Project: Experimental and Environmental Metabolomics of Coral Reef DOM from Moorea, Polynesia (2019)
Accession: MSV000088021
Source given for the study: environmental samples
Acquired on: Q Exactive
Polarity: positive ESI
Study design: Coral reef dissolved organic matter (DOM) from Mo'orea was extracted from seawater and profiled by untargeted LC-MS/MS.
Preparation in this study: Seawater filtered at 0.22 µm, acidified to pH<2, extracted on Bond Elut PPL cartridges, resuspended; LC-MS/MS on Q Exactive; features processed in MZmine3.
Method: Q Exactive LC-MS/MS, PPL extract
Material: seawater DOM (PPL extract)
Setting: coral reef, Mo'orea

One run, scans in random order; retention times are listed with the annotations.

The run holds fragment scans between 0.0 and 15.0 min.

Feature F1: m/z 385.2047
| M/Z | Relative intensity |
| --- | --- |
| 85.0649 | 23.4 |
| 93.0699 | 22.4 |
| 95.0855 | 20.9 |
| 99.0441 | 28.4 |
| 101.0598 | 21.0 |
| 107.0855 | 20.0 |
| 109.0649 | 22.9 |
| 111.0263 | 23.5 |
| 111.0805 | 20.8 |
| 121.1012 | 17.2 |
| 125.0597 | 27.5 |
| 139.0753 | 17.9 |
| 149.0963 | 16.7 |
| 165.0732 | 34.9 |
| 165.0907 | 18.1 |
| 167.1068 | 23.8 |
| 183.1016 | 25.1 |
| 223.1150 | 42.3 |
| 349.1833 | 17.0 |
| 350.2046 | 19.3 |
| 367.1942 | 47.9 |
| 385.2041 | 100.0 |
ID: Level 4: C20H33O5S+. Retention time: 6.5 min.
Peaks:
m/z 385.2041 C20H33O5S+ (precursor)
m/z 367.1942 C20H31O4S+ (loss of H2O)
m/z 349.1833 C20H29O3S+ (loss of 2 H2O)
m/z 223.1150 C13H19OS+
m/z 183.1016 C10H15O3+
m/z 165.0732 C10H13S+
m/z 111.0805 C7H11O+
m/z 111.0263 C6H7S+
m/z 109.0649 C7H9O+
m/z 107.0855 C8H11+
m/z 101.0598 C5H9O2+
m/z 99.0441 C5H7O2+
m/z 95.0855 C7H11+
m/z 93.0699 C7H9+
m/z 85.0649 C5H9O+

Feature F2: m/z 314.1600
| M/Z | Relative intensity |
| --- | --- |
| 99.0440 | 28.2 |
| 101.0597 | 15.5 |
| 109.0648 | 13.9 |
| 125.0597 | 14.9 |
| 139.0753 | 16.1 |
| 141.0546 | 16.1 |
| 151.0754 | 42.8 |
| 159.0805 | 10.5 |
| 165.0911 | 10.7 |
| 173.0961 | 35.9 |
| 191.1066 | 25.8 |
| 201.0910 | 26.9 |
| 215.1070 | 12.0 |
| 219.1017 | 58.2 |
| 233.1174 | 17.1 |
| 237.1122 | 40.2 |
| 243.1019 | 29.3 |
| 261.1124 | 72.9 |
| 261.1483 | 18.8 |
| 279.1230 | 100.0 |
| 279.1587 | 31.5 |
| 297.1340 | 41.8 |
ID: C15H24NO6+; most likely C15H20O6 as [M+NH4]+. No structure assigned. Confidence 1.00. Retention time: 5.7 min.
Peaks:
m/z 297.1340 C15H21O6+ (loss of NH3)
m/z 279.1230 C15H19O5+ (loss of H2O + NH3)
m/z 261.1124 C15H17O4+ (loss of 2 H2O + NH3)
m/z 243.1019 C15H15O3+ (loss of H9NO3)
m/z 237.1122 C13H17O4+ (loss of C2H7NO2)
m/z 233.1174 C14H17O3+ (loss of CH7NO3)
m/z 219.1017 C13H15O3+ (loss of C2H9NO3)
m/z 215.1070 C14H15O2+ (loss of CH9NO4)
m/z 201.0910 C13H13O2+
m/z 191.1066 C12H15O2+
m/z 173.0961 C12H13O+
m/z 159.0805 C11H11O+
m/z 151.0754 C9H11O2+
m/z 141.0546 C7H9O3+
m/z 109.0648 C7H9O+
m/z 101.0597 C5H9O2+
m/z 99.0440 C5H7O2+

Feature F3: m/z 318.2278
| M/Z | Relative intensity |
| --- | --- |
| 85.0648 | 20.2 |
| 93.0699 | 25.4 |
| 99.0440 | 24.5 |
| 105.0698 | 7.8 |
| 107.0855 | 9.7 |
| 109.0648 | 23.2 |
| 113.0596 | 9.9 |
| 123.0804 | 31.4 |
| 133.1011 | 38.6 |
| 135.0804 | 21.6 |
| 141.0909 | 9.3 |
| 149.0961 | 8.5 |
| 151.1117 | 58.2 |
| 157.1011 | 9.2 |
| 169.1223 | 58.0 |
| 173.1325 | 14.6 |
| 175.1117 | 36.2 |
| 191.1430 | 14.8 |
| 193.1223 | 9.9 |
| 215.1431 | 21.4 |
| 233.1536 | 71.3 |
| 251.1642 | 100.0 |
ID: C16H32NO5+; most likely C16H28O5 as [M+NH4]+. No structure assigned. Confidence 0.91. Retention time: 6.3 min.
Peaks:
m/z 251.1642 C15H23O3+ (loss of CH9NO2)
m/z 233.1536 C15H21O2+ (loss of CH11NO3)
m/z 215.1431 C15H19O+
m/z 191.1430 C13H19O+
m/z 173.1325 C13H17+
m/z 169.1223 C10H17O2+
m/z 157.1011 C12H13+
m/z 141.0909 C8H13O2+
m/z 113.0596 C6H9O2+
m/z 109.0648 C7H9O+
m/z 107.0855 C8H11+
m/z 105.0698 C8H9+
m/z 99.0440 C5H7O2+
m/z 93.0699 C7H9+
m/z 85.0648 C5H9O+

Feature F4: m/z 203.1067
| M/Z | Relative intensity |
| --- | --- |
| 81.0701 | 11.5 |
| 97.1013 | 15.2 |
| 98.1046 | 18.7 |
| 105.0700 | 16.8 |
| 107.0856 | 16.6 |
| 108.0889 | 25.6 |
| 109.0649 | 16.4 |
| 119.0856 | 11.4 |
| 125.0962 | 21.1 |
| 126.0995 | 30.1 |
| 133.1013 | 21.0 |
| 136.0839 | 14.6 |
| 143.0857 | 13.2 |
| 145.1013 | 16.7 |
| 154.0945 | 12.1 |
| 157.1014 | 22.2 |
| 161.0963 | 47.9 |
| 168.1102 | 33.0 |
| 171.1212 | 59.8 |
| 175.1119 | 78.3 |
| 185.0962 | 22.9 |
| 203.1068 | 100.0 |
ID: Composition C13H15O2+; not identified further. Confidence 0.99. Retention time: 5.6 min.
Peaks:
m/z 203.1068 C13H15O2+ (precursor)
m/z 185.0962 C13H13O+ (loss of H2O)
m/z 175.1119 C12H15O+ (loss of CO)
m/z 161.0963 C11H13O+ (loss of C2H2O)
m/z 157.1014 C12H13+ (loss of CH2O2)
m/z 143.0857 C11H11+ (loss of C2H4O2)
m/z 119.0856 C9H11+ (loss of C4H4O2)
m/z 109.0649 C7H9O+ (loss of C6H6O)
m/z 107.0856 C8H11+ (loss of C5H4O2)
m/z 105.0700 C8H9+ (loss of C5H6O2)
m/z 81.0701 C6H9+

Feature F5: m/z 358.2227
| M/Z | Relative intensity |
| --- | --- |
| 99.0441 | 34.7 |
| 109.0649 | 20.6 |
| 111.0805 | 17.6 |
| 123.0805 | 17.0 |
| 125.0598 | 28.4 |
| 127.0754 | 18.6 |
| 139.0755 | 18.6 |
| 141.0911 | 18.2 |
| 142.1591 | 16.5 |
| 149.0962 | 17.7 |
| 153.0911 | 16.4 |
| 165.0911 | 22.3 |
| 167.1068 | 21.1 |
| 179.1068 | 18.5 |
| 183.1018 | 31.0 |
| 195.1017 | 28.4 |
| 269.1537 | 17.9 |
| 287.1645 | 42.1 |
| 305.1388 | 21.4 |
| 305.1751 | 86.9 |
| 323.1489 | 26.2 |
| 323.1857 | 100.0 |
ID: C18H32NO6+; most likely C18H28O6 as [M+NH4]+. No structure assigned. Confidence 0.97. Retention time: 6.1 min.
Peaks:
m/z 323.1857 C18H27O5+ (loss of H2O + NH3)
m/z 305.1751 C18H25O4+ (loss of 2 H2O + NH3)
m/z 287.1645 C18H23O3+ (loss of H9NO3)
m/z 269.1537 C18H21O2+ (loss of H11NO4)
m/z 195.1017 C11H15O3+
m/z 183.1018 C10H15O3+
m/z 179.1068 C11H15O2+
m/z 141.0911 C8H13O2+
m/z 111.0805 C7H11O+
m/z 109.0649 C7H9O+
m/z 99.0441 C5H7O2+

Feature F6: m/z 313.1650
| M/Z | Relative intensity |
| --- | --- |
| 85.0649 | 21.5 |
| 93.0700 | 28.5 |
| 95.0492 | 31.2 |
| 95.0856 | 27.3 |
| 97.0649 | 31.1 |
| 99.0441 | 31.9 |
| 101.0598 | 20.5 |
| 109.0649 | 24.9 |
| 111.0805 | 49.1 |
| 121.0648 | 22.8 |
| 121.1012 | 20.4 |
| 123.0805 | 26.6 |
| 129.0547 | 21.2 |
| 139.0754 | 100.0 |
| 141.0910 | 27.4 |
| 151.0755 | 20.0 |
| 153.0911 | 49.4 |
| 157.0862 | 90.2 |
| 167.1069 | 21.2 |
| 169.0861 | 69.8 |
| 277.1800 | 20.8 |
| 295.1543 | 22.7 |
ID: Composition C16H25O6+; not identified further. Confidence 1.00. Retention time: 6.2 min.
Peaks:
m/z 295.1543 C16H23O5+ (loss of H2O)
m/z 169.0861 C9H13O3+
m/z 157.0862 C8H13O3+
m/z 151.0755 C9H11O2+
m/z 141.0910 C8H13O2+
m/z 129.0547 C6H9O3+
m/z 111.0805 C7H11O+
m/z 109.0649 C7H9O+
m/z 101.0598 C5H9O2+
m/z 99.0441 C5H7O2+
m/z 97.0649 C6H9O+
m/z 95.0856 C7H11+
m/z 95.0492 C6H7O+
m/z 93.0700 C7H9+
m/z 85.0649 C5H9O+

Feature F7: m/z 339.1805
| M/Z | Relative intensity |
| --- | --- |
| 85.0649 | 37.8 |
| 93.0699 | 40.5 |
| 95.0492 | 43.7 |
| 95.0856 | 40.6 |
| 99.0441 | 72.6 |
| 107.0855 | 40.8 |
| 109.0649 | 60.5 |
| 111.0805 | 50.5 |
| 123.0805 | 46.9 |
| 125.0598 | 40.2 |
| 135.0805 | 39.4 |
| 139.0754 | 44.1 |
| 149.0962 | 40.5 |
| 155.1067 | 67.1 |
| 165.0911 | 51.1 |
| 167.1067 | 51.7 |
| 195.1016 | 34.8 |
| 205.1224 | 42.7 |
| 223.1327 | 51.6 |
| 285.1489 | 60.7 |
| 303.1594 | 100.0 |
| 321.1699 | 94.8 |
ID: Composition C18H27O6+; not identified further. Confidence 0.97. Retention time: 5.9 min.
Peaks:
m/z 321.1699 C18H25O5+ (loss of H2O)
m/z 303.1594 C18H23O4+ (loss of 2 H2O)
m/z 285.1489 C18H21O3+ (loss of 3 H2O)
m/z 223.1327 C13H19O3+
m/z 205.1224 C13H17O2+
m/z 195.1016 C11H15O3+
m/z 155.1067 C9H15O2+
m/z 111.0805 C7H11O+
m/z 109.0649 C7H9O+
m/z 107.0855 C8H11+
m/z 99.0441 C5H7O2+
m/z 95.0856 C7H11+
m/z 95.0492 C6H7O+
m/z 93.0699 C7H9+
m/z 85.0649 C5H9O+

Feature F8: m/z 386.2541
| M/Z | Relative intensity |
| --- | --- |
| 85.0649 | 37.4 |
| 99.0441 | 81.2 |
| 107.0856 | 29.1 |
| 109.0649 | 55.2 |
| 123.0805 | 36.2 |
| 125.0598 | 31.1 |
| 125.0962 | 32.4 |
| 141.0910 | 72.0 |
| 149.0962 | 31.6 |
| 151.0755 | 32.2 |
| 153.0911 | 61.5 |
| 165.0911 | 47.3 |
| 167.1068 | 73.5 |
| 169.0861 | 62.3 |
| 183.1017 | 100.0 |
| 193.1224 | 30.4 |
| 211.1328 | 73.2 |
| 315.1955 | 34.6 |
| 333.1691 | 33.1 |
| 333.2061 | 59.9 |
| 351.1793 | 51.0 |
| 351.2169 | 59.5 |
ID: C20H36NO6+; most likely C20H32O6 as [M+NH4]+. No structure assigned. Confidence 0.98. Retention time: 6.5 min.
Peaks:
m/z 351.2169 C20H31O5+ (loss of H2O + NH3)
m/z 333.2061 C20H29O4+ (loss of 2 H2O + NH3)
m/z 315.1955 C20H27O3+ (loss of H9NO3)
m/z 211.1328 C12H19O3+
m/z 193.1224 C12H17O2+
m/z 183.1017 C10H15O3+
m/z 169.0861 C9H13O3+
m/z 151.0755 C9H11O2+
m/z 141.0910 C8H13O2+
m/z 109.0649 C7H9O+
m/z 107.0856 C8H11+
m/z 99.0441 C5H7O2+
m/z 85.0649 C5H9O+

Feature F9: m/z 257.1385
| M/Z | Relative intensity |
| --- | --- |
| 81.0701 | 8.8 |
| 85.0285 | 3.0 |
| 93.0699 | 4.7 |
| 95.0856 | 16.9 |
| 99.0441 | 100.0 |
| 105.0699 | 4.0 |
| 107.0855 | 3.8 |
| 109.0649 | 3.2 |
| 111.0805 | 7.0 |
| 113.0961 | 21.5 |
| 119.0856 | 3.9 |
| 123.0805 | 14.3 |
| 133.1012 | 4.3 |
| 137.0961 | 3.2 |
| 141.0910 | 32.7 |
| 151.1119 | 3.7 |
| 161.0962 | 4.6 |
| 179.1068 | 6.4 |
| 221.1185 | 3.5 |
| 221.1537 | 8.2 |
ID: Composition C13H21O5+; not identified further. Confidence 0.98. Retention time: 6.2 min.
Peaks:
m/z 179.1068 C11H15O2+ (loss of C2H6O3)
m/z 161.0962 C11H13O+ (loss of C2H8O4)
m/z 141.0910 C8H13O2+
m/z 113.0961 C7H13O+
m/z 111.0805 C7H11O+
m/z 99.0441 C5H7O2+
m/z 95.0856 C7H11+
m/z 93.0699 C7H9+
m/z 81.0701 C6H9+

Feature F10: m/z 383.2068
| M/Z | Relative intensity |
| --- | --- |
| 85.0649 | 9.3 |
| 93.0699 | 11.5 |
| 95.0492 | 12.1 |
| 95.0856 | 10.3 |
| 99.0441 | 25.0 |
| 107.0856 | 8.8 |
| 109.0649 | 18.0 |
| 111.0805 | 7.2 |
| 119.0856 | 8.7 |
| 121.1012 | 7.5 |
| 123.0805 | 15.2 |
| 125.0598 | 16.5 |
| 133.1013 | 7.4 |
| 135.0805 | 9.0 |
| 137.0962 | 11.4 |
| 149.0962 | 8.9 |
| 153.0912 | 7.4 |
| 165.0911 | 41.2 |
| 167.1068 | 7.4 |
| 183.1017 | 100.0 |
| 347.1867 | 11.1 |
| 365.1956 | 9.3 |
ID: Tentative composition C20H31O7+. Confidence 0.79. Retention time: 6.3 min.
Peaks:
m/z 365.1956 C20H29O6+ (loss of H2O)
m/z 183.1017 C10H15O3+
m/z 119.0856 C9H11+
m/z 111.0805 C7H11O+
m/z 109.0649 C7H9O+
m/z 107.0856 C8H11+
m/z 99.0441 C5H7O2+
m/z 95.0856 C7H11+
m/z 95.0492 C6H7O+
m/z 93.0699 C7H9+
m/z 85.0649 C5H9O+

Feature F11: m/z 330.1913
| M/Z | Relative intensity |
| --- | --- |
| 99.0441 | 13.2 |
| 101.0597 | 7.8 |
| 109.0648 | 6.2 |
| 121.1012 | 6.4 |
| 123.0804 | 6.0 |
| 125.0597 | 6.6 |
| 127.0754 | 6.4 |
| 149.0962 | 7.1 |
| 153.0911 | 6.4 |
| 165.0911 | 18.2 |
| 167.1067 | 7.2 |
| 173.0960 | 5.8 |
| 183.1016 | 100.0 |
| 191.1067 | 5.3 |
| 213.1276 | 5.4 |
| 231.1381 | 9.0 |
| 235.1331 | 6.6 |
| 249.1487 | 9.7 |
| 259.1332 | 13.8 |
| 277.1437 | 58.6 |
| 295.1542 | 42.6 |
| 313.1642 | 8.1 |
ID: C16H28NO6+; most likely C16H24O6 as [M+NH4]+. No structure assigned. Confidence 1.00. Retention time: 5.6 min.
Peaks:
m/z 313.1642 C16H25O6+ (loss of NH3)
m/z 295.1542 C16H23O5+ (loss of H2O + NH3)
m/z 277.1437 C16H21O4+ (loss of 2 H2O + NH3)
m/z 259.1332 C16H19O3+ (loss of H9NO3)
m/z 249.1487 C15H21O3+ (loss of CH7NO3)
m/z 235.1331 C14H19O3+ (loss of C2H9NO3)
m/z 231.1381 C15H19O2+ (loss of CH9NO4)
m/z 213.1276 C15H17O+
m/z 183.1016 C10H15O3+
m/z 173.0960 C12H13O+
m/z 109.0648 C7H9O+
m/z 101.0597 C5H9O2+
m/z 99.0441 C5H7O2+

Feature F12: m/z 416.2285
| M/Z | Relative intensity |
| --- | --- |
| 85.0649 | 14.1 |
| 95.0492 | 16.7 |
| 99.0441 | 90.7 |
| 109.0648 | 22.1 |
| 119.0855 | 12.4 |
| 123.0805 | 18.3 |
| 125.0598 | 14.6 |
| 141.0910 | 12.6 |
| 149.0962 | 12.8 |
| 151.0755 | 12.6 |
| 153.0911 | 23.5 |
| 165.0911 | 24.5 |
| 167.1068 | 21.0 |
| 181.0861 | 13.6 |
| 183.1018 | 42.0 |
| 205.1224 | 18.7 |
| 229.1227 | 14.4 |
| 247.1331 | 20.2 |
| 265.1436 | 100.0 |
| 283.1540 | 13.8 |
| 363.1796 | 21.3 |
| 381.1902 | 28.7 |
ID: C20H34NO8+; most likely C20H30O8 as [M+NH4]+. No structure assigned. Confidence 0.96. Retention time: 6.2 min.
Peaks:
m/z 381.1902 C20H29O7+ (loss of H2O + NH3)
m/z 363.1796 C20H27O6+ (loss of 2 H2O + NH3)
m/z 283.1540 C15H23O5+
m/z 265.1436 C15H21O4+
m/z 205.1224 C13H17O2+
m/z 183.1018 C10H15O3+
m/z 181.0861 C10H13O3+
m/z 151.0755 C9H11O2+
m/z 141.0910 C8H13O2+
m/z 119.0855 C9H11+
m/z 109.0648 C7H9O+
m/z 99.0441 C5H7O2+
m/z 95.0492 C6H7O+
m/z 85.0649 C5H9O+

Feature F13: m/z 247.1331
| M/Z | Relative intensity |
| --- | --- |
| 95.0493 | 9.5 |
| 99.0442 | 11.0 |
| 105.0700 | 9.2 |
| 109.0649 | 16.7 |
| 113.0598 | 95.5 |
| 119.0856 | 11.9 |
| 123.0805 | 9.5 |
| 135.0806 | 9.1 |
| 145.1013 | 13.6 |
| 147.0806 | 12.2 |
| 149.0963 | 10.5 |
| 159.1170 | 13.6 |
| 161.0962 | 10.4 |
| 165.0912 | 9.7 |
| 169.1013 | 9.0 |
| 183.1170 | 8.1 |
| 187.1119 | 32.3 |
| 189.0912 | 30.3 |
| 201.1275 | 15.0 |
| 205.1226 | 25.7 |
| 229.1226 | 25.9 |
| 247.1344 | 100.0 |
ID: Composition C15H19O3+; not identified further. Confidence 1.00. Retention time: 6.1 min.
Peaks:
m/z 247.1344 C15H19O3+ (precursor)
m/z 229.1226 C15H17O2+ (loss of H2O)
m/z 205.1226 C13H17O2+ (loss of C2H2O)
m/z 201.1275 C14H17O+ (loss of CH2O2)
m/z 189.0912 C12H13O2+ (loss of C3H6O)
m/z 187.1119 C13H15O+ (loss of C2H4O2)
m/z 183.1170 C14H15+ (loss of CH2O2 + H2O)
m/z 169.1013 C13H13+ (loss of C2H6O3)
m/z 161.0962 C11H13O+ (loss of C4H6O2)
m/z 159.1170 C12H15+ (loss of C3H4O3)
m/z 147.0806 C10H11O+
m/z 119.0856 C9H11+
m/z 113.0598 C6H9O2+
m/z 109.0649 C7H9O+
m/z 105.0700 C8H9+
m/z 99.0442 C5H7O2+
m/z 95.0493 C6H7O+

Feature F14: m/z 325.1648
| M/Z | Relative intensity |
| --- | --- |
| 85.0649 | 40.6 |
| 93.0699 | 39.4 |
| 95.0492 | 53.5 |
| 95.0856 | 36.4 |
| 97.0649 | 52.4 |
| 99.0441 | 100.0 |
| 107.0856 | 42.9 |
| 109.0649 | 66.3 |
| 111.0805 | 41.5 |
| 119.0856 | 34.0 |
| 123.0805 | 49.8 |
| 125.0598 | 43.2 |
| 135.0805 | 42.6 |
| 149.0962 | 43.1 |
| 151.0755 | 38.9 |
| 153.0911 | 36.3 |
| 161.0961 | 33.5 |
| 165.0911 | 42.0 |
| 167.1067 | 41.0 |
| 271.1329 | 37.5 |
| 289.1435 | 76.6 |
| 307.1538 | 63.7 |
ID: Composition C17H25O6+; not identified further. Confidence 1.00. Retention time: 5.6 min.
Peaks:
m/z 307.1538 C17H23O5+ (loss of H2O)
m/z 289.1435 C17H21O4+ (loss of 2 H2O)
m/z 271.1329 C17H19O3+ (loss of 3 H2O)
m/z 161.0961 C11H13O+
m/z 151.0755 C9H11O2+
m/z 119.0856 C9H11+
m/z 111.0805 C7H11O+
m/z 109.0649 C7H9O+
m/z 107.0856 C8H11+
m/z 99.0441 C5H7O2+
m/z 97.0649 C6H9O+
m/z 95.0856 C7H11+
m/z 95.0492 C6H7O+
m/z 93.0699 C7H9+
m/z 85.0649 C5H9O+

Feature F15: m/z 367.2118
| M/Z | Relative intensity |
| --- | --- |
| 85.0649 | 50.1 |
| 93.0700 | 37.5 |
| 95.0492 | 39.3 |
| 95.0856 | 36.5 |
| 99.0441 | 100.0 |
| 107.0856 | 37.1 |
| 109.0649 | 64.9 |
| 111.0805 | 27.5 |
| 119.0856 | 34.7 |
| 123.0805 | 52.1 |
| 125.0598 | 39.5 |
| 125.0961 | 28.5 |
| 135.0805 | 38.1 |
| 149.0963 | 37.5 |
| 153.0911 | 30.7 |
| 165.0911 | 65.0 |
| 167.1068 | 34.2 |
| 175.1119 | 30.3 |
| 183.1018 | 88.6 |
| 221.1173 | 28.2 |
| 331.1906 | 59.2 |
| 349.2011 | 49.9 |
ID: Composition C20H31O6+; not identified further. Confidence 0.97. Retention time: 6.1 min.
Peaks:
m/z 349.2011 C20H29O5+ (loss of H2O)
m/z 331.1906 C20H27O4+ (loss of 2 H2O)
m/z 221.1173 C13H17O3+
m/z 183.1018 C10H15O3+
m/z 175.1119 C12H15O+
m/z 119.0856 C9H11+
m/z 111.0805 C7H11O+
m/z 109.0649 C7H9O+
m/z 107.0856 C8H11+
m/z 99.0441 C5H7O2+
m/z 95.0856 C7H11+
m/z 95.0492 C6H7O+
m/z 93.0700 C7H9+
m/z 85.0649 C5H9O+

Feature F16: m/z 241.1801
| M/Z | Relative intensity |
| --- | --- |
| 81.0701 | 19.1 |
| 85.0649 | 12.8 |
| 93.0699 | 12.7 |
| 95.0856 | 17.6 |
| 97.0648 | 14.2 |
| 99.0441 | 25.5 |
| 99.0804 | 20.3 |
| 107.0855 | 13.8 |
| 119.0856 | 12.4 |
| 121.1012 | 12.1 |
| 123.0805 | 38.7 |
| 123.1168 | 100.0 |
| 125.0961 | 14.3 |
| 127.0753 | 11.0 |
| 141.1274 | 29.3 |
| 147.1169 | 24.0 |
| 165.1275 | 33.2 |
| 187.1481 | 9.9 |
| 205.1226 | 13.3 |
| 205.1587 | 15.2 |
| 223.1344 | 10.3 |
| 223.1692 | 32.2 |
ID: C14H25O3+; most likely C14H24O3 as [M+H]+. No structure assigned. Confidence 0.75. Retention time: 6.1 min.
Peaks:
m/z 223.1692 C14H23O2+ (loss of H2O)
m/z 205.1587 C14H21O+ (loss of 2 H2O)
m/z 187.1481 C14H19+ (loss of 3 H2O)
m/z 165.1275 C11H17O+ (loss of C3H8O2)
m/z 147.1169 C11H15+ (loss of C3H10O3)
m/z 141.1274 C9H17O+
m/z 123.1168 C9H15+
m/z 119.0856 C9H11+
m/z 107.0855 C8H11+
m/z 99.0804 C6H11O+
m/z 99.0441 C5H7O2+
m/z 97.0648 C6H9O+
m/z 95.0856 C7H11+
m/z 93.0699 C7H9+
m/z 85.0649 C5H9O+
m/z 81.0701 C6H9+

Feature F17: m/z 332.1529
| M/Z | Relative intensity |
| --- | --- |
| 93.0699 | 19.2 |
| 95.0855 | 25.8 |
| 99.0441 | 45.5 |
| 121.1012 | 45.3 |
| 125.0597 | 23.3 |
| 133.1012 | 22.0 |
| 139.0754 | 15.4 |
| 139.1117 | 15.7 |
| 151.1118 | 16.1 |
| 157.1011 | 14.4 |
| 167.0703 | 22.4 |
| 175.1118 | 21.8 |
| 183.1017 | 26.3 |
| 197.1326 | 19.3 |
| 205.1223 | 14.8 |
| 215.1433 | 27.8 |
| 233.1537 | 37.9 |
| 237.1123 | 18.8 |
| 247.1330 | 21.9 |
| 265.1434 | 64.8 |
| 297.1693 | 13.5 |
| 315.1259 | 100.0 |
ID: Tentative composition C15H26NO5S+. Confidence 0.88. Retention time: 5.9 min.
Peaks:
m/z 315.1259 C15H23O5S+ (loss of NH3)
m/z 265.1434 C15H21O4+ (loss of H5NOS)
m/z 247.1330 C15H19O3+ (loss of H7NO2S)
m/z 237.1123 C13H17O4+ (loss of C2H9NOS)
m/z 233.1537 C15H21O2+ (loss of H5NO3S)
m/z 205.1223 C13H17O2+
m/z 183.1017 C10H15O3+
m/z 175.1118 C12H15O+
m/z 167.0703 C9H11O3+
m/z 157.1011 C12H13+
m/z 139.1117 C9H15O+
m/z 99.0441 C5H7O2+
m/z 95.0855 C7H11+
m/z 93.0699 C7H9+
